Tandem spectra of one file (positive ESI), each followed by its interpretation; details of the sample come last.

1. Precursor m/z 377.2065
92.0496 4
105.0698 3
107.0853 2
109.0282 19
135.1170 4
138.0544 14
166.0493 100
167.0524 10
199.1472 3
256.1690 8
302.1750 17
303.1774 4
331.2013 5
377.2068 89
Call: Likely formula C20H28N2O5 ([M+H]+, ion C20H29N2O5+). Retention time: 6.2 min.
Annotated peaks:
377.2068 C20H29N2O5+ precursor
331.2013 C19H27N2O3+ (loss of CH2O2)
302.1750 C18H24NO3+ (loss of C2H5NO2)
256.1690 C17H22NO+
166.0493 C8H8NO3+
138.0544 C7H8NO2+
109.0282 C6H5O2+
92.0496 C6H6N+

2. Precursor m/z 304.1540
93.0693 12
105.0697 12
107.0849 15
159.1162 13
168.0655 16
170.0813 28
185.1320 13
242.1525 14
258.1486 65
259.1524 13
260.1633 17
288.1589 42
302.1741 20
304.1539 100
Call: Likely formula C17H21NO4 ([M+H]+, ion C17H22NO4+). Retention time: 6.3 min.
Annotated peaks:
304.1539 C17H22NO4+ precursor
258.1486 C16H20NO2+ (loss of CH2O2)
185.1320 C14H17+
170.0813 C8H12NO3+
168.0655 C8H10NO3+
159.1162 C12H15+
107.0849 C8H11+
105.0697 C8H9+
93.0693 C7H9+

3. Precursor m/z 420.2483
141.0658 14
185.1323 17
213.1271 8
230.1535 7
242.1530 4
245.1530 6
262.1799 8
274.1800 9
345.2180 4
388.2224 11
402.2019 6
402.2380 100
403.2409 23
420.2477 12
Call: Likely formula C22H33N3O5 ([M+H]+, ion C22H34N3O5+). Retention time: 6.3 min.
Annotated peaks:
420.2477 C22H34N3O5+ precursor
402.2380 C22H32N3O4+ (loss of H2O)
388.2224 C21H30N3O4+ (loss of CH4O)
274.1800 C17H24NO2+
262.1799 C16H24NO2+
245.1530 C16H21O2+
242.1530 C16H20NO+
230.1535 C15H20NO+
213.1271 C15H17O+
185.1323 C14H17+
141.0658 C6H9N2O2+

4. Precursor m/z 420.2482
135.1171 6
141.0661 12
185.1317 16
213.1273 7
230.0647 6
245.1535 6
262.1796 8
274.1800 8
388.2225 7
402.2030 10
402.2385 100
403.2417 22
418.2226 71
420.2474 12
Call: Likely formula C22H33N3O5 ([M+H]+, ion C22H34N3O5+). Retention time: 6.3 min.
Annotated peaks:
420.2474 C22H34N3O5+ precursor
402.2385 C22H32N3O4+ (loss of H2O)
388.2225 C21H30N3O4+ (loss of CH4O)
274.1800 C17H24NO2+
262.1796 C16H24NO2+
245.1535 C16H21O2+
213.1273 C15H17O+
185.1317 C14H17+
141.0661 C6H9N2O2+

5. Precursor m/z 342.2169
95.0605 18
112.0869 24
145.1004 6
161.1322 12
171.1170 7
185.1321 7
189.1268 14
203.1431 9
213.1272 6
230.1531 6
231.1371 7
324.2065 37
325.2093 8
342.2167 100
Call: Likely formula C20H27N3O2 ([M+H]+, ion C20H28N3O2+). Retention time: 6.3 min.
Annotated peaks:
342.2167 C20H28N3O2+ precursor
324.2065 C20H26N3O+ (loss of H2O)
231.1371 C15H19O2+
230.1531 C15H20NO+
213.1272 C15H17O+
203.1431 C14H19O+
189.1268 C13H17O+
185.1321 C14H17+
171.1170 C13H15+
161.1322 C12H17+
145.1004 C11H13+
112.0869 C5H10N3+
95.0605 C5H7N2+

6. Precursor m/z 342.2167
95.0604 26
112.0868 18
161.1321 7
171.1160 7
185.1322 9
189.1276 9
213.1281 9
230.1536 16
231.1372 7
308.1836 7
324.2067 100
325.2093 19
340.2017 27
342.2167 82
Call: Likely formula C20H27N3O2 ([M+H]+, ion C20H28N3O2+). Retention time: 6.4 min.
Annotated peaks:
342.2167 C20H28N3O2+ precursor
324.2067 C20H26N3O+ (loss of H2O)
231.1372 C15H19O2+
230.1536 C15H20NO+
213.1281 C15H17O+
189.1276 C13H17O+
185.1322 C14H17+
171.1160 C13H15+
161.1321 C12H17+
112.0868 C5H10N3+
95.0604 C5H7N2+

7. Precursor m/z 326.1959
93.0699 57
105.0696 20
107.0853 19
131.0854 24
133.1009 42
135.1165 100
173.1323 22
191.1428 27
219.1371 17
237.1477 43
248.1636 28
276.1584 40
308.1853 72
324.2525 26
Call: Ion formula C17H28NO5+; adduct and structure open. Retention time: 6.4 min.
Annotated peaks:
308.1853 C17H26NO4+ (loss of H2O)
276.1584 C16H22NO3+ (loss of CH6O2)
248.1636 C15H22NO2+ (loss of C2H6O3)
237.1477 C14H21O3+ (loss of C3H7NO2)
219.1371 C14H19O2+
191.1428 C13H19O+
173.1323 C13H17+
133.1009 C10H13+
131.0854 C10H11+
107.0853 C8H11+
105.0696 C8H9+
93.0699 C7H9+

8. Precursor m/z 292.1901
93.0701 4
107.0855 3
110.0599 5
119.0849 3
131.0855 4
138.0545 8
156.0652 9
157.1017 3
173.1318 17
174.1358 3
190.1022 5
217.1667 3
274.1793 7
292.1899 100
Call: Likely formula C17H25NO3 ([M+H]+, ion C17H26NO3+). Retention time: 6.4 min.
Annotated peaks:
292.1899 C17H26NO3+ precursor
274.1793 C17H24NO2+ (loss of H2O)
173.1318 C13H17+
157.1017 C12H13+
156.0652 C7H10NO3+
138.0545 C7H8NO2+
131.0855 C10H11+
119.0849 C9H11+
110.0599 C6H8NO+
107.0855 C8H11+
93.0701 C7H9+

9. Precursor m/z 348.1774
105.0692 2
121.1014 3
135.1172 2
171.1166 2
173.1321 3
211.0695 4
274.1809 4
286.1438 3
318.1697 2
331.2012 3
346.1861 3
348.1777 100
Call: Likely formula C17H27NO5 ([M+Na]+, ion C17H27NNaO5+). This ion alone may not settle the call. Retention time: 6.4 min.
Annotated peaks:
348.1777 C17H27NNaO5+ precursor
274.1809 C17H24NO2+ (loss of H3NaO3)
173.1321 C13H17+
171.1166 C13H15+
105.0692 C8H9+

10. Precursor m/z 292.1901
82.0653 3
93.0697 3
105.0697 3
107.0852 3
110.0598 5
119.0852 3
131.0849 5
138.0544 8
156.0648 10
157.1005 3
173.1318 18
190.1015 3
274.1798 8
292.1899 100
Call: Likely formula C17H25NO3 ([M+H]+, ion C17H26NO3+). Retention time: 6.4 min.
Annotated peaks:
292.1899 C17H26NO3+ precursor
274.1798 C17H24NO2+ (loss of H2O)
173.1318 C13H17+
157.1005 C12H13+
156.0648 C7H10NO3+
138.0544 C7H8NO2+
131.0849 C10H11+
119.0852 C9H11+
110.0598 C6H8NO+
107.0852 C8H11+
105.0697 C8H9+
93.0697 C7H9+
82.0653 C5H8N+

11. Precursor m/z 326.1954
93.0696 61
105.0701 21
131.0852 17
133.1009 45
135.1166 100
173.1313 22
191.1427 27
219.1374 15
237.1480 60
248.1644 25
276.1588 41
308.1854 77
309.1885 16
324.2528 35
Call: Ion formula C17H28NO5+; adduct and structure open. Retention time: 6.4 min.
Annotated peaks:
308.1854 C17H26NO4+ (loss of H2O)
276.1588 C16H22NO3+ (loss of CH6O2)
248.1644 C15H22NO2+ (loss of C2H6O3)
237.1480 C14H21O3+ (loss of C3H7NO2)
219.1374 C14H19O2+
191.1427 C13H19O+
133.1009 C10H13+
131.0852 C10H11+
105.0701 C8H9+
93.0696 C7H9+

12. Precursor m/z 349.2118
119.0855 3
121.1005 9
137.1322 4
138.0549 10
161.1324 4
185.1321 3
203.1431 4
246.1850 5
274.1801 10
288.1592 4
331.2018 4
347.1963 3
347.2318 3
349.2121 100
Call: Best formula C19H28N2O4 as [M+H]+; not identified further. Retention time: 6.5 min.
Annotated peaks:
349.2121 C19H29N2O4+ precursor
331.2018 C19H27N2O3+ (loss of H2O)
288.1592 C17H22NO3+ (loss of C2H7NO)
274.1801 C17H24NO2+ (loss of C2H5NO2)
246.1850 C16H24NO+
203.1431 C14H19O+
185.1321 C14H17+
161.1324 C12H17+
138.0549 C7H8NO2+
137.1322 C10H17+
119.0855 C9H11+

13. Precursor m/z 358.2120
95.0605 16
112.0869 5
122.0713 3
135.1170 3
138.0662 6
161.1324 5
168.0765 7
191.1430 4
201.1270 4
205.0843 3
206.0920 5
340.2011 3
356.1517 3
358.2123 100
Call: Likely formula C20H27N3O3 ([M+H]+, ion C20H28N3O3+). Retention time: 6.5 min.
Annotated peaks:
358.2123 C20H28N3O3+ precursor
340.2011 C20H26N3O2+ (loss of H2O)
206.0920 C10H12N3O2+
205.0843 C10H11N3O2+•
201.1270 C14H17O+
191.1430 C13H19O+
168.0765 C7H10N3O2+
161.1324 C12H17+
138.0662 C6H8N3O+
122.0713 C6H8N3+
112.0869 C5H10N3+
95.0605 C5H7N2+

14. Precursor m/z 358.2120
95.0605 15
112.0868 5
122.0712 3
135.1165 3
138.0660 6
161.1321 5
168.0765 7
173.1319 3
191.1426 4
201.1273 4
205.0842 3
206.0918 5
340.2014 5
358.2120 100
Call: Likely formula C20H27N3O3 ([M+H]+, ion C20H28N3O3+). Retention time: 6.5 min.
Annotated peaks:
358.2120 C20H28N3O3+ precursor
340.2014 C20H26N3O2+ (loss of H2O)
206.0918 C10H12N3O2+
205.0842 C10H11N3O2+•
201.1273 C14H17O+
191.1426 C13H19O+
173.1319 C13H17+
168.0765 C7H10N3O2+
161.1321 C12H17+
138.0660 C6H8N3O+
122.0712 C6H8N3+
112.0868 C5H10N3+
95.0605 C5H7N2+

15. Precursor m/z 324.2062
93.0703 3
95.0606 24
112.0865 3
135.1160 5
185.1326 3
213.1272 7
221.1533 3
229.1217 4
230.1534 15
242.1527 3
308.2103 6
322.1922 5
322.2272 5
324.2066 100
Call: Ion formula C20H26N3O+; adduct and structure open. Retention time: 6.6 min.
Annotated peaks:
324.2066 C20H26N3O+ precursor
230.1534 C15H20NO+ (loss of C5H6N2)
229.1217 C13H15N3O+•
213.1272 C15H17O+
185.1326 C14H17+
112.0865 C5H10N3+
95.0606 C5H7N2+
93.0703 C7H9+

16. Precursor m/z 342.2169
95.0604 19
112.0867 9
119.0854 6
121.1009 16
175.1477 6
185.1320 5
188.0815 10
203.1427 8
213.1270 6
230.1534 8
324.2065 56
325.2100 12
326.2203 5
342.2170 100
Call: Likely formula C20H27N3O2 ([M+H]+, ion C20H28N3O2+). Retention time: 6.7 min.
Annotated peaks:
342.2170 C20H28N3O2+ precursor
324.2065 C20H26N3O+ (loss of H2O)
230.1534 C15H20NO+
213.1270 C15H17O+
203.1427 C14H19O+
188.0815 C10H10N3O+
185.1320 C14H17+
175.1477 C13H19+
119.0854 C9H11+
112.0867 C5H10N3+
95.0604 C5H7N2+

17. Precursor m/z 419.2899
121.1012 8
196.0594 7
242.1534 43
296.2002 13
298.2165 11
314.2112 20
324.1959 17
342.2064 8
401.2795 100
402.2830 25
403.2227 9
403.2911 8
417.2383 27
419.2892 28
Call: Ion formula C24H39N2O4+; adduct and structure open. Retention time: 6.7 min.
Annotated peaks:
419.2892 C24H39N2O4+ precursor
401.2795 C24H37N2O3+ (loss of H2O)
342.2064 C21H28NO3+ (loss of C3H11NO)
324.1959 C21H26NO2+ (loss of C3H13NO2)
314.2112 C20H28NO2+
298.2165 C20H28NO+
242.1534 C16H20NO+
196.0594 C9H10NO4+

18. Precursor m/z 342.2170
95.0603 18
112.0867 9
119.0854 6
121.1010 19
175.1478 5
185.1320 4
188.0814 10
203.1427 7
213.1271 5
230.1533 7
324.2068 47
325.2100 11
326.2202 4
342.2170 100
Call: Likely formula C20H27N3O2 ([M+H]+, ion C20H28N3O2+). Retention time: 6.7 min.
Annotated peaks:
342.2170 C20H28N3O2+ precursor
324.2068 C20H26N3O+ (loss of H2O)
230.1533 C15H20NO+
213.1271 C15H17O+
203.1427 C14H19O+
188.0814 C10H10N3O+
185.1320 C14H17+
175.1478 C13H19+
119.0854 C9H11+
112.0867 C5H10N3+
95.0603 C5H7N2+

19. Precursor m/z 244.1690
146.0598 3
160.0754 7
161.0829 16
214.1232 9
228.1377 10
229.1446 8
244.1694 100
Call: Likely formula C16H21NO ([M+H]+, ion C16H22NO+). Retention time: 6.7 min.
Annotated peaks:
244.1694 C16H22NO+ precursor
228.1377 C15H18NO+ (loss of CH4)
214.1232 C14H16NO+ (loss of C2H6)
161.0829 C10H11NO+•
160.0754 C10H10NO+ (loss of C6H12)
146.0598 C9H8NO+ (loss of C7H14)

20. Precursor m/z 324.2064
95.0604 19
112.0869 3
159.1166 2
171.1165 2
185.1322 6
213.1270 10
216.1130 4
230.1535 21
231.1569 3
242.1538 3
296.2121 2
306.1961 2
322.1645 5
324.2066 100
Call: Ion formula C20H26N3O+; adduct and structure open. Retention time: 6.7 min.
Annotated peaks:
324.2066 C20H26N3O+ precursor
306.1961 C20H24N3+ (loss of H2O)
296.2121 C19H26N3+ (loss of CO)
242.1538 C16H20NO+ (loss of C4H6N2)
230.1535 C15H20NO+ (loss of C5H6N2)
216.1130 C12H14N3O+
213.1270 C15H17O+
185.1322 C14H17+
171.1165 C13H15+
159.1166 C12H15+
112.0869 C5H10N3+
95.0604 C5H7N2+

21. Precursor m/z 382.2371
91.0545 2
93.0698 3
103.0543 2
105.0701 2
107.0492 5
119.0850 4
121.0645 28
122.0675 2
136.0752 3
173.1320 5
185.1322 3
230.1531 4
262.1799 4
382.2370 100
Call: Ion formula C24H32NO3+; adduct and structure open. Retention time: 6.7 min.
Annotated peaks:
382.2370 C24H32NO3+ precursor
262.1799 C16H24NO2+
230.1531 C15H20NO+
185.1322 C14H17+
173.1320 C13H17+
136.0752 C8H10NO+
121.0645 C8H9O+
119.0850 C9H11+
107.0492 C7H7O+
105.0701 C8H9+
103.0543 C8H7+
93.0698 C7H9+
91.0545 C7H7+

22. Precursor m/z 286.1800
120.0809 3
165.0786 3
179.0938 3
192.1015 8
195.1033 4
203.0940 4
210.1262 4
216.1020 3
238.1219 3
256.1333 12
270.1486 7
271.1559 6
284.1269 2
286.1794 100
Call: Ion formula C18H24NO2+; adduct and structure open. Retention time: 6.7 min.
Annotated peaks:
286.1794 C18H24NO2+ precursor
271.1559 C17H21NO2+•
270.1486 C17H20NO2+ (loss of CH4)
256.1333 C16H18NO2+ (loss of C2H6)
238.1219 C16H16NO+ (loss of C2H8O)
216.1020 C13H14NO2+ (loss of C5H10)
203.0940 C12H13NO2+•
195.1033 C14H13N+•
192.1015 C11H14NO2+ (loss of C7H10)
179.0938 C10H13NO2+•
165.0786 C9H11NO2+•
120.0809 C8H10N+

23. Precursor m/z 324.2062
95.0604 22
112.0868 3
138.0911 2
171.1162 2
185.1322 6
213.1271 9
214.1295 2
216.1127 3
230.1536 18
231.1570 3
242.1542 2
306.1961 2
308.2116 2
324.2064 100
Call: Ion formula C20H26N3O+; adduct and structure open. Retention time: 6.7 min.
Annotated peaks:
306.1961 C20H24N3+ (loss of H2O)
242.1542 C16H20NO+ (loss of C4H6N2)
230.1536 C15H20NO+ (loss of C5H6N2)
216.1127 C12H14N3O+
213.1271 C15H17O+
185.1322 C14H17+
171.1162 C13H15+
138.0911 C8H12NO+
112.0868 C5H10N3+
95.0604 C5H7N2+

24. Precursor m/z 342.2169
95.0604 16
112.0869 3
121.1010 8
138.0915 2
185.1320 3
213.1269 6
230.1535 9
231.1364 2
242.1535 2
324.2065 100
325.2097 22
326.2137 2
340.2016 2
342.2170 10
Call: Likely formula C20H27N3O2 ([M+H]+, ion C20H28N3O2+). Retention time: 6.7 min.
Annotated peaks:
342.2170 C20H28N3O2+ precursor
324.2065 C20H26N3O+ (loss of H2O)
230.1535 C15H20NO+
213.1269 C15H17O+
95.0604 C5H7N2+

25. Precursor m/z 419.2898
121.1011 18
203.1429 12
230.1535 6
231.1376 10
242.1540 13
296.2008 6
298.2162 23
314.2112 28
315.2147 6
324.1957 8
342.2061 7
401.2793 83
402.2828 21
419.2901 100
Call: Ion formula C24H39N2O4+; adduct and structure open. Retention time: 6.7 min.
Annotated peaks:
419.2901 C24H39N2O4+ precursor
401.2793 C24H37N2O3+ (loss of H2O)
342.2061 C21H28NO3+ (loss of C3H11NO)
324.1957 C21H26NO2+ (loss of C3H13NO2)
314.2112 C20H28NO2+
298.2162 C20H28NO+
242.1540 C16H20NO+
231.1376 C15H19O2+
230.1535 C15H20NO+
203.1429 C14H19O+

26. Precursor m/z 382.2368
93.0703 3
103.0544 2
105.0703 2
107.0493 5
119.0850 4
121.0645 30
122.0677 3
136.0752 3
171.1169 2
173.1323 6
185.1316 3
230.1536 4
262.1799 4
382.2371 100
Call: Ion formula C24H32NO3+; adduct and structure open. Retention time: 6.8 min.
Annotated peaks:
382.2371 C24H32NO3+ precursor
262.1799 C16H24NO2+
230.1536 C15H20NO+
185.1316 C14H17+
173.1323 C13H17+
171.1169 C13H15+
136.0752 C8H10NO+
121.0645 C8H9O+
119.0850 C9H11+
107.0493 C7H7O+
105.0703 C8H9+
103.0544 C8H7+
93.0703 C7H9+

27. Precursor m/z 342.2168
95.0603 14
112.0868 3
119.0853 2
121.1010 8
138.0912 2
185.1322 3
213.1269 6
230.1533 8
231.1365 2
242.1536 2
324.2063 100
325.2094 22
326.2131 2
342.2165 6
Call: Likely formula C20H27N3O2 ([M+H]+, ion C20H28N3O2+). Retention time: 6.8 min.
Annotated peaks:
342.2165 C20H28N3O2+ precursor
324.2063 C20H26N3O+ (loss of H2O)
230.1533 C15H20NO+
213.1269 C15H17O+
95.0603 C5H7N2+

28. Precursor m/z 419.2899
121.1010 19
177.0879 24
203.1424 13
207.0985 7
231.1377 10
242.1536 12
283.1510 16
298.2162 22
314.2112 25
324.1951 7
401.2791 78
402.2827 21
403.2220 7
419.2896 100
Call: Ion formula C24H39N2O4+; adduct and structure open. Retention time: 6.8 min.
Annotated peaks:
419.2896 C24H39N2O4+ precursor
401.2791 C24H37N2O3+ (loss of H2O)
324.1951 C21H26NO2+ (loss of C3H13NO2)
314.2112 C20H28NO2+
298.2162 C20H28NO+
242.1536 C16H20NO+
231.1377 C15H19O2+
203.1424 C14H19O+
177.0879 C6H13N2O4+

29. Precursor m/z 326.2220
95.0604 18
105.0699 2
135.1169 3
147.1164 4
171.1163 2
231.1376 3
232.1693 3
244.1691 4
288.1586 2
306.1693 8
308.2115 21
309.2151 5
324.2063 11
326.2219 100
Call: Best ion formula, uncertain: C20H28N3O+. Retention time: 6.9 min.
Annotated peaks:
326.2219 C20H28N3O+ precursor
308.2115 C20H26N3+ (loss of H2O)
244.1691 C16H22NO+ (loss of C4H6N2)
232.1693 C15H22NO+ (loss of C5H6N2)
171.1163 C13H15+
147.1164 C11H15+
105.0699 C8H9+
95.0604 C5H7N2+

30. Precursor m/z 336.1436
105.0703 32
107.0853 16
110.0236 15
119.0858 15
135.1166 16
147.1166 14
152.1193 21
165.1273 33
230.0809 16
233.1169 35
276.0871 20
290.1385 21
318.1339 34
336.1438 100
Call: Likely formula C17H21NO6 ([M+H]+, ion C17H22NO6+). Retention time: 6.9 min.
Annotated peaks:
336.1438 C17H22NO6+ precursor
318.1339 C17H20NO5+ (loss of H2O)
290.1385 C16H20NO4+ (loss of CH2O2)
276.0871 C14H14NO5+ (loss of C3H8O)
233.1169 C14H17O3+
230.0809 C13H12NO3+
165.1273 C11H17O+
147.1166 C11H15+
119.0858 C9H11+
110.0236 C5H4NO2+
107.0853 C8H11+
105.0703 C8H9+

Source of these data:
Organism or sample type: Dysidea (sponge)
Method: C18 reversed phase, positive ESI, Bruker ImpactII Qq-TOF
Setting: Solomon Islands
Extract: dichloromethane-methanol (1:1)
Material: frozen sponge tissue
Title: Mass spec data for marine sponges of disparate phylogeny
